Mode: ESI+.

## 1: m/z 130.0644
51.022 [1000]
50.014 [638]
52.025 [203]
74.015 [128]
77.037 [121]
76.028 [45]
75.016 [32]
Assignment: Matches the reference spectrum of Quinoline. Formula C9H7N, ion [M+H]+, structure c1ccc2ccccc2n1. Stereochemistry is not determined. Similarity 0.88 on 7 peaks. Retention 1.5 min.
Assigned peaks: 77.037 = C6H5+ phenyl | 51.022 = C4H3+

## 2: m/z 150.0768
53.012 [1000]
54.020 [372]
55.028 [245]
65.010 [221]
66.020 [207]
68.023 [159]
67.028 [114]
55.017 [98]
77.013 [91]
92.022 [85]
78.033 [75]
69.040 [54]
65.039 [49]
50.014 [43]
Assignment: Likely formula C6H7N5 ([M+H]+, ion C6H8N5+). Retention 0.5 min.
Assigned peaks: 77.013 = C4HN2+ | 67.028 = C3H3N2+ | 55.028 = C2H3N2+ | 53.012 = C2HN2+

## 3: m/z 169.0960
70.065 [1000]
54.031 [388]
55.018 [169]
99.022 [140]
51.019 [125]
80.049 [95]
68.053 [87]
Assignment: Likely formula C8H12N2O2 ([M+H]+, ion C8H13N2O2+). Retention 0.7 min.
Assigned peaks: 80.049 = C5H6N+ | 70.065 = C4H8N+ | 55.018 = C3H3O+

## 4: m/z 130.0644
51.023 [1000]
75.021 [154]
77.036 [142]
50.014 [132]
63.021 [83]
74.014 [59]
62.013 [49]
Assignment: [M+H]+ of Quinoline (C9H7N); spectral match. c1ccc2ncccc2c1. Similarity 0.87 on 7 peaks. Retention 1.4 min.
Assigned peaks: 51.023 = C4H3+

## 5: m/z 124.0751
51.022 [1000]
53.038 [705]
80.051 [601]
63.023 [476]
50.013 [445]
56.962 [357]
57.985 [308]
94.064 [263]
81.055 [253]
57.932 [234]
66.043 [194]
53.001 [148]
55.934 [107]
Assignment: Likely formula C7H9NO ([M+H]+, ion C7H10NO+). Retention 0.7 min.
Assigned peaks: 94.064 = C6H8N+ | 63.023 = C5H3+ | 53.038 = C4H5+ | 53.001 = C3HO+ | 51.022 = C4H3+
Possible structures for C7H9NO [M+H]+ (probability): 0.06 2-Amino-4-methylphenol, Cc1ccc(O)c(N)c1 | 0.06 4-amino-2-methylphenol, Cc1cc(N)ccc1O | 0.88 other

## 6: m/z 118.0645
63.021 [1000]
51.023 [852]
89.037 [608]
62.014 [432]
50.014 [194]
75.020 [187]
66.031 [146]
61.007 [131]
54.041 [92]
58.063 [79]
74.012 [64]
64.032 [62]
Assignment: The ion is C8H8N+. Retention 1.5 min.
Assigned peaks: 63.021 = C5H3+ | 51.023 = C4H3+

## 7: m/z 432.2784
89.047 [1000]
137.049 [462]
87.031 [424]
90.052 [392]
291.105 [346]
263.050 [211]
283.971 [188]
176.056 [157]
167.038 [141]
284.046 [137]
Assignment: Unassigned. Retention 1.1 min.

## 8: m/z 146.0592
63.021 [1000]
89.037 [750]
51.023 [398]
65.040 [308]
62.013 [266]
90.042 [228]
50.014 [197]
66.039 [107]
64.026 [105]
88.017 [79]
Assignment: The ion is C9H8NO+. Class: Indoles and derivatives. Retention 1.5 min.
Assigned peaks: 89.037 = C7H5+ | 65.040 = C5H5+ | 63.021 = C5H3+ | 51.023 = C4H3+

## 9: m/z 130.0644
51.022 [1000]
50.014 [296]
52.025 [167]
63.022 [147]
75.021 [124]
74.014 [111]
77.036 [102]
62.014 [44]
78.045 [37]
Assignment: C9H7N, seen as [M+H]+. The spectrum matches Quinoline, c1ccc2ncccc2c1 (MSI level 2). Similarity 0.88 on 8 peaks. Retention 1.1 min.
Assigned peaks: 63.022 = C5H3+ | 51.022 = C4H3+

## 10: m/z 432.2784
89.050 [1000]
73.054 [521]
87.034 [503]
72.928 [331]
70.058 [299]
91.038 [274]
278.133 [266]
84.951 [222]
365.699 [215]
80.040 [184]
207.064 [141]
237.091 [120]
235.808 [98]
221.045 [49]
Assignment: No confident match or formula. Retention 1.1 min.

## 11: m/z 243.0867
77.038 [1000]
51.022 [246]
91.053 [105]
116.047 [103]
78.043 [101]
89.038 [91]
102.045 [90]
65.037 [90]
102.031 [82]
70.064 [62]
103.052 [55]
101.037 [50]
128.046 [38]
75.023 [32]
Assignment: [M+H]+ of C12H10N4O2. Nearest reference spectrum lumichrome, Cc1cc2nc3nc(O)nc(O)c3nc2cc1C; the fit is partial, so an isomer is as likely. Retention 1.4 min.
Assigned peaks: 128.046 = C4H6N3O2+ | 103.052 = C8H7+ | 101.037 = C8H5+ | 91.053 = C7H7+ | 89.038 = C7H5+ | 77.038 = C6H5+ | 65.037 = C5H5+ | 51.022 = C4H3+

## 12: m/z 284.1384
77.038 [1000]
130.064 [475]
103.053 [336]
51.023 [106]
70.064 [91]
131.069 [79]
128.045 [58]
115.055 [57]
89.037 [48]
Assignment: [M+H]+ of C16H17N3O2. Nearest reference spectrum cyclo(L-Trp-L-Pro), O=C1NC(Cc2c[nH]c3ccccc23)C(=O)N2CCCC12; the fit is partial, so an isomer is as likely. Retention 1.4 min.
Assigned peaks: 130.064 = C9H8N+ | 128.045 = C4H6N3O2+ | 115.055 = C9H7+ | 103.053 = C8H7+ | 89.037 = C7H5+ | 77.038 = C6H5+ | 70.064 = C4H8N+ | 51.023 = C4H3+

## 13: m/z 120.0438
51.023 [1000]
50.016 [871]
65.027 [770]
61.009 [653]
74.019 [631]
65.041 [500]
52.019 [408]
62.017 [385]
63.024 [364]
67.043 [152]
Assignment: Likely formula C7H5NO ([M+H]+, ion C7H6NO+). Retention 1.3 min.
Assigned peaks: 63.024 = C5H3+ | 52.019 = C3H2N+ | 51.023 = C4H3+
Possible structures for C7H5NO [M+H]+ (probability): 0.19 Benzoxazole, c1ccc2ocnc2c1 | 0.05 3-(furan-2-yl)prop-2-enenitrile, N#CC=Cc1ccco1 | 0.05 Anthranil, c1ccc2nocc2c1 | 0.04 Phenyl isocyanate, O=C=Nc1ccccc1 | 0.67 other

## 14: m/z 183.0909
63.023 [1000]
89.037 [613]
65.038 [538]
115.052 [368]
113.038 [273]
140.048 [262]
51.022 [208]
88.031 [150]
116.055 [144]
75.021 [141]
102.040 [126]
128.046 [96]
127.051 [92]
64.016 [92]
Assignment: The ion is C12H11N2+. Retention 1.2 min.
Assigned peaks: 140.048 = C10H6N+ | 113.038 = C9H5+ | 89.037 = C7H5+ | 65.038 = C5H5+ | 64.016 = C4H2N+ | 63.023 = C5H3+ | 51.022 = C4H3+

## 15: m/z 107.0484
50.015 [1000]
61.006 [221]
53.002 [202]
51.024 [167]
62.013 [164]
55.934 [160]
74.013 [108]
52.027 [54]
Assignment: The ion is C7H7O+. Retention 1.1 min.
Assigned peaks: 53.002 = C3HO+

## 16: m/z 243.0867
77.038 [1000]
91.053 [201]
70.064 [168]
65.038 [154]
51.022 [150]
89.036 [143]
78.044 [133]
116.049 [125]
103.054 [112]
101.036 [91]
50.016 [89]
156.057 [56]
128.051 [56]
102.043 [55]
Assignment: [M+H]+ of C12H10N4O2. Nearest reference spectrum lumichrome, Cc1cc2nc3nc(O)nc(O)c3nc2cc1C; the fit is partial, so an isomer is as likely. Retention 1.4 min.
Assigned peaks: 116.049 = C8H6N+ | 103.054 = C8H7+ | 91.053 = C7H7+ | 77.038 = C6H5+ | 65.038 = C5H5+ | 51.022 = C4H3+

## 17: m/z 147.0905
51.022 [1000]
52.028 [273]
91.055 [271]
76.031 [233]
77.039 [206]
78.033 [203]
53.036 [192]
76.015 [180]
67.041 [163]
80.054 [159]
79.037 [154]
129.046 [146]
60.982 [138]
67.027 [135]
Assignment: Likely formula C9H10N2 ([M+H]+, ion C9H11N2+). Retention 0.8 min.
Assigned peaks: 91.055 = C7H7+ | 78.033 = C5H4N+ | 77.039 = C6H5+ | 51.022 = C4H3+
Possible structures for C9H10N2 [M+H]+ (probability): 0.10 Myosmine, c1cncc(C2=NCCC2)c1 | 0.03 N-[(E)-benzylideneamino]ethanimine, CC=NN=Cc1ccccc1 | 0.87 other

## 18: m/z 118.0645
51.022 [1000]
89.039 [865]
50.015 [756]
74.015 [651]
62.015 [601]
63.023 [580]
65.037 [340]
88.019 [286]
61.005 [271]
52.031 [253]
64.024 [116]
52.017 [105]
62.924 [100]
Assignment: The ion is C8H8N+. Retention 1.5 min.
Assigned peaks: 89.039 = C7H5+ | 65.037 = C5H5+ | 63.023 = C5H3+ | 51.022 = C4H3+

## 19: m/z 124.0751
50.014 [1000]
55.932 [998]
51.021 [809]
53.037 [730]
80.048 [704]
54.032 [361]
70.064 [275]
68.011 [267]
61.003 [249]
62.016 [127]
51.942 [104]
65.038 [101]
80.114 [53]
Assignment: Likely formula C7H9NO ([M+H]+, ion C7H10NO+). Retention 0.5 min.
Assigned peaks: 80.048 = C5H6N+ | 70.064 = C4H8N+ | 68.011 = C3H2NO+ | 65.038 = C5H5+ | 54.032 = C3H4N+ | 53.037 = C4H5+ | 51.021 = C4H3+

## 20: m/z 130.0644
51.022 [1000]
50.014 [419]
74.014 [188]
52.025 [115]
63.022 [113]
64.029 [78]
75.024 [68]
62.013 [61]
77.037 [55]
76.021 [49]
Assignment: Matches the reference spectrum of Quinoline. Formula C9H7N, ion [M+H]+, structure c1cccc2cccnc12. Isomers are not excluded. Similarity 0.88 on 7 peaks. Retention 1.4 min.
Assigned peaks: 77.037 = C6H5+ phenyl | 63.022 = C5H3+ | 51.022 = C4H3+

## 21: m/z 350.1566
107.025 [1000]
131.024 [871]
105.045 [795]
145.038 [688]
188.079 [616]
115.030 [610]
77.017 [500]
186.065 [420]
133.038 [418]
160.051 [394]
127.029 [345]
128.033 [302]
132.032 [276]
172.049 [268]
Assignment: Unknown. Retention 0.9 min.

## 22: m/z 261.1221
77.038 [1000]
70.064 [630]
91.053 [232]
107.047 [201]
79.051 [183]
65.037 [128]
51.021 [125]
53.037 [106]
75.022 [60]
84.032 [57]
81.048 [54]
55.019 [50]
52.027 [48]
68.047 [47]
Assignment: [M+H]+ of C14H16N2O3: cyclo(tyrosyl-prolyl), O=C1NC(Cc2ccc(O)cc2)C(=O)N2CCCC12, or an isomer much like it. Class: Carboxylic acids and derivatives. Retention 1.0 min.
Assigned peaks: 91.053 = C7H7+ | 77.038 = C6H5+ | 70.064 = C4H8N+ | 65.037 = C5H5+ | 55.019 = C3H3O+ | 53.037 = C4H5+ | 51.021 = C4H3+
Possible structures for C14H16N2O3 [M+H]+ (probability): 0.91 cyclo(tyrosyl-prolyl), O=C1NC(Cc2ccc(O)cc2)C(=O)N2CCCC12 | 0.09 other

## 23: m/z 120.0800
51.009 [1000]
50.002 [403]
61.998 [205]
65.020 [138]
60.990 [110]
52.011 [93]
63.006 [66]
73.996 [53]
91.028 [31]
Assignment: The ion is C8H10N+. Retention 1.3 min.
Assigned peaks: 50.002 = C3N+

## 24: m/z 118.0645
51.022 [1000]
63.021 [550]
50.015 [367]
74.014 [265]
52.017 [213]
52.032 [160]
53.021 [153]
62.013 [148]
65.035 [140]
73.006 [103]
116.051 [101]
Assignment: The ion is C8H8N+. Retention 1.5 min.
Assigned peaks: 52.017 = C3H2N+ | 51.022 = C4H3+

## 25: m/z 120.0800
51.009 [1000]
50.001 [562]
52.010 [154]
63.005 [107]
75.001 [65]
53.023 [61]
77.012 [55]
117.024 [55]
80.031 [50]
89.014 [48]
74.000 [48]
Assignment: The ion is C8H10N+. Retention 1.3 min.
Assigned peaks: 50.001 = C3N+

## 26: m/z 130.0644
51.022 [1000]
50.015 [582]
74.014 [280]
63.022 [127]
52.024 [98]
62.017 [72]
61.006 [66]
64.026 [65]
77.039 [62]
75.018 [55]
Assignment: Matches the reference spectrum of Quinoline. Formula C9H7N, ion [M+H]+, structure n1cccc2ccccc12. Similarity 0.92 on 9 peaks. Retention 1.5 min.
Assigned peaks: 77.039 = C6H5+ phenyl | 63.022 = C5H3+ | 51.022 = C4H3+

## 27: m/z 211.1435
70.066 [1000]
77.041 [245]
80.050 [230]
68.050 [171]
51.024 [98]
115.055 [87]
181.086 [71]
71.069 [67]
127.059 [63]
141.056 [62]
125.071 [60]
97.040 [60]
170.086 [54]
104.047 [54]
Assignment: Likely formula C11H18N2O2 ([M+H]+, ion C11H19N2O2+). Retention 1.3 min.
Assigned peaks: 125.071 = C6H9N2O+ | 115.055 = C9H7+ | 97.040 = C4H5N2O+ | 80.050 = C5H6N+ | 70.066 = C4H8N+ | 68.050 = C4H6N+ | 51.024 = C4H3+
Possible structures for C11H18N2O2 [M+H]+ (probability): 0.49 Cyclo(proline-leucine), CC(C)CC1NC(=O)C2CCCN2C1=O | 0.51 other

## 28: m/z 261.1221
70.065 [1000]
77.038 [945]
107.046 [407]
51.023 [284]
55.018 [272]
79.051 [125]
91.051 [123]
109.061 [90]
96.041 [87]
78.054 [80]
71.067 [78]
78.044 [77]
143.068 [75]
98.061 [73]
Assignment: [M+H]+ of C14H16N2O3: cyclo(tyrosyl-prolyl), O=C1NC(Cc2ccc(O)cc2)C(=O)N2CCCC12, or an isomer much like it. Retention 1.0 min.
Assigned peaks: 109.061 = C2H9N2O3+ | 107.046 = C2H7N2O3+ | 98.061 = C5H8NO+ | 91.051 = C2H7N2O2+ | 78.054 = C2H8NO2+ | 77.038 = C6H5+ | 70.065 = C4H8N+ | 55.018 = C3H3O+ | 51.023 = C4H3+
Possible structures for C14H16N2O3 [M+H]+ (probability): 0.90 cyclo(tyrosyl-prolyl), O=C1NC(Cc2ccc(O)cc2)C(=O)N2CCCC12 | 0.10 other

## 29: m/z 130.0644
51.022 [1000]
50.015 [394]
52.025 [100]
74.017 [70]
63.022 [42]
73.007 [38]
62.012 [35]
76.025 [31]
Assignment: Neutral formula C9H7N ([M+H]+); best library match Quinoline, SMILES c1cccc2ncccc12. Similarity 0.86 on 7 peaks. Retention 1.4 min.
Assigned peaks: 63.022 = C5H3+ | 51.022 = C4H3+

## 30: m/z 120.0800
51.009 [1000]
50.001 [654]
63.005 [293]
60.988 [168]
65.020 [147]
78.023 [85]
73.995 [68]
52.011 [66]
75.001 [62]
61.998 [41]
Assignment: The ion is C8H10N+. Retention 1.3 min.
Assigned peaks: 50.001 = C3N+

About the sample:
Source: Antarctic bacteria
MS platform: Agilent QTOF
Sample metadata: medium: YES
Dataset: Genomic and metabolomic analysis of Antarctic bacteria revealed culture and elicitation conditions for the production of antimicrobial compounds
Tags: Metabolome, Antarctic, Bacteria
